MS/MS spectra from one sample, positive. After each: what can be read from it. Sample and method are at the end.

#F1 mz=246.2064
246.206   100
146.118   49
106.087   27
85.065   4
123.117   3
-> Fragments: 146.118 C7H16NO2+, 123.117 C9H15+, 106.087 C4H12NO2+, 85.065 C5H9O+. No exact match. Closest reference: 4-Hydroxy-1-(2-hydroxyethyl)-2,2,6,6-tetramethylpiperidine, CC1(C)CC(O)CC(C)(C)N1CCO ([M+H]+ 202.1802), shifted by +44.0262 (+C2H4O). 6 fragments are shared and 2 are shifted. That gives C13H27NO3 ([M+H]+). The link is tentative. CE 30.

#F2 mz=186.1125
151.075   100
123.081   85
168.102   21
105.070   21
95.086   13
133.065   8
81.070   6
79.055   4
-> Fragment formulas: 168.102 C9H14NO2+, 151.075 C9H11O2+, 123.081 C8H11O+, 105.070 C8H9+. The ion is C9H16NO3+. CE 30.

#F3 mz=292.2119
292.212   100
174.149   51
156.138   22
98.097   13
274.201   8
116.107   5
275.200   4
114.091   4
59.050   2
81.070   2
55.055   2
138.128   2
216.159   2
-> Assigned ions: 174.149 C9H20NO2+, 156.138 C9H18NO+. The ion is C14H30NO5+. CE 30.

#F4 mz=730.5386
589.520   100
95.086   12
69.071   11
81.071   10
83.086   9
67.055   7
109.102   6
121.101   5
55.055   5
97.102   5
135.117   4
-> Assigned ions: 589.520 C38H69O4+, 95.086 C7H11+. Fragments are those of a phosphatidylethanolamine. Mass fits PE 35:2, C40H76NO8P, as [M+H]+. CE 30.

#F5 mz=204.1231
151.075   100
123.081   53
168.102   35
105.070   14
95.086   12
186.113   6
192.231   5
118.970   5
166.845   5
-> Main product ions: 168.102 C9H14NO2+, 151.075 C9H11O2+, 123.081 C8H11O+, 105.070 C8H9+. The ion is C9H18NO4+. CE 30.

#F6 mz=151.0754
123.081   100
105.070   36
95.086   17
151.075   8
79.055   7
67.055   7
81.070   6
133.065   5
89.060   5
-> Main product ions: 123.081 C8H11O+, 105.070 C8H9+, 95.086 C7H11+. The ion is C9H11O2+. Co-elutes with F2, which gives this ion as a fragment: possibly formed in the source. CE 30.

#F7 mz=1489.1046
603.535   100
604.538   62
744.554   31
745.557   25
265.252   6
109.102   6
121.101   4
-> Not annotated. CE 30.

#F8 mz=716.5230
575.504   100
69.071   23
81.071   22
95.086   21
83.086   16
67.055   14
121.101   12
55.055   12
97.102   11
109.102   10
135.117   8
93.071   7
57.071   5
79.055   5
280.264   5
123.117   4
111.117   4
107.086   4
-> Assigned ions: 575.504 C37H67O4+, 95.086 C7H11+, 81.071 C6H9+, 69.071 C5H9+. PE 34:2, C39H74NO8P, [M+H]+; phosphatidylethanolamine by its class-specific fragments. Only the total of carbons and double bonds is known. CE 30.

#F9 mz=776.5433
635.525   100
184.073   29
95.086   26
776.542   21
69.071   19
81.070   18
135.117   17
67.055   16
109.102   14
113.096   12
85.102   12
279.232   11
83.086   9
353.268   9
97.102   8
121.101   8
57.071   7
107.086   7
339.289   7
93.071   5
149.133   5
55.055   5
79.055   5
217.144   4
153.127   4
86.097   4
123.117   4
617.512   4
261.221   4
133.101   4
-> Main product ions: 635.525 C39H71O6+, 184.073 C5H15NO4P+, 95.086 C7H11+, 69.071 C5H9+. The ion is C41H79NO10P+. CE 30.

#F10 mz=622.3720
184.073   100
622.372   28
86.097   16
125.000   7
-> Main product ions: 184.073 C5H15NO4P+, 125.000 C2H6O4P+, 86.097 C5H12N+. The ion is C30H57NO10P+. Likely class: Glycerophospholipids. CE 30.

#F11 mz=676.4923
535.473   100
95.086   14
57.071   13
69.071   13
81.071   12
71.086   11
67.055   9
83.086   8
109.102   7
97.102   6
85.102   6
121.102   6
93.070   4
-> Assigned ions: 535.473 C34H63O4+, 95.086 C7H11+, 69.071 C5H9+, 57.071 C4H9+. Level 3: PE 31:1 | C36H70NO8P | [M+H]+. CE 30.

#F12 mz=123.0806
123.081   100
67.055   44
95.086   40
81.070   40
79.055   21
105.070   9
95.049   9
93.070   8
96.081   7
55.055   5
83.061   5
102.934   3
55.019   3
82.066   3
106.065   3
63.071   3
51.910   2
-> Fragments: 95.086 C7H11+, 67.055 C5H7+. The ion is C8H11O+. Co-elutes with F6, which gives this ion as a fragment: possibly formed in the source. CE 30.

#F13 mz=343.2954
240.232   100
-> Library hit: Lauramidopropyl betaine; C19H38N2O3; [M+H]+; CCCCCCCCCCCC(=O)NCCC[N+](C)(C)CC(=O)[O-]. The spectrum does not place double bonds or branches. CE 30.

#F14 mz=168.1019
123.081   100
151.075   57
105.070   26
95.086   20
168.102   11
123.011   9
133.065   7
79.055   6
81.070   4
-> Peaks explained: 151.075 C9H11O2+, 133.065 C9H9O+, 123.081 C8H11O+, 105.070 C8H9+, 95.086 C7H11+, 79.055 C6H7+. The ion is C9H14NO2+. CE 30.

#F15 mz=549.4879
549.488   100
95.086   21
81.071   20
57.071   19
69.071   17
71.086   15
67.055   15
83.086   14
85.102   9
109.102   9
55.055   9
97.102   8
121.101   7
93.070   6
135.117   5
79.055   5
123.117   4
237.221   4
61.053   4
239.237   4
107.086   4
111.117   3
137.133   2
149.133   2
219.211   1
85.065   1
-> Peaks explained: 95.086 C7H11+, 81.071 C6H9+. Likely formula C35H66O5 ([M+H-H2O]+, ion C35H65O4+). CE 30.

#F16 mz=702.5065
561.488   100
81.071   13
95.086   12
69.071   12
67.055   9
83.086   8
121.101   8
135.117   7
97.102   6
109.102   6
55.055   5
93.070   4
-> Peaks explained: 561.488 C36H65O4+, 95.086 C7H11+, 81.071 C6H9+. PE 33:2, C38H72NO8P, [M+H]+; phosphatidylethanolamine by its class-specific fragments. CE 30.

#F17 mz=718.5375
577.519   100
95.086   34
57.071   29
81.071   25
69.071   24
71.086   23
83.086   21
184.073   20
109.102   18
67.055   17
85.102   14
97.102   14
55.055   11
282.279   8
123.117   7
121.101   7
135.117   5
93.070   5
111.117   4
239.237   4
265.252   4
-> Main product ions: 577.519 C37H69O4+, 95.086 C7H11+, 81.071 C6H9+, 71.086 C5H11+, 69.071 C5H9+, 57.071 C4H9+. The ion is C39H77NO8P+. CE 30.

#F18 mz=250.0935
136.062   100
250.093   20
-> The ion is C10H12N5O3+. CE 30.
Structure candidates, most likely first: Adenosine, Nc1ncnc2c1ncn2C1OC(CO)C(O)C1O as [M+H-H2O]+, p=0.30; Nc1ncnc2c1ncn2C1OC(CO)=CC1O as [M+H]+, p=0.07; 5-(6-aminopurin-9-yl)-3-hydroxyoxolane-2-carbaldehyde, Nc1ncnc2c1ncn2C1CC(O)C(C=O)O1 as [M+H]+, p=0.05; other, p=0.58
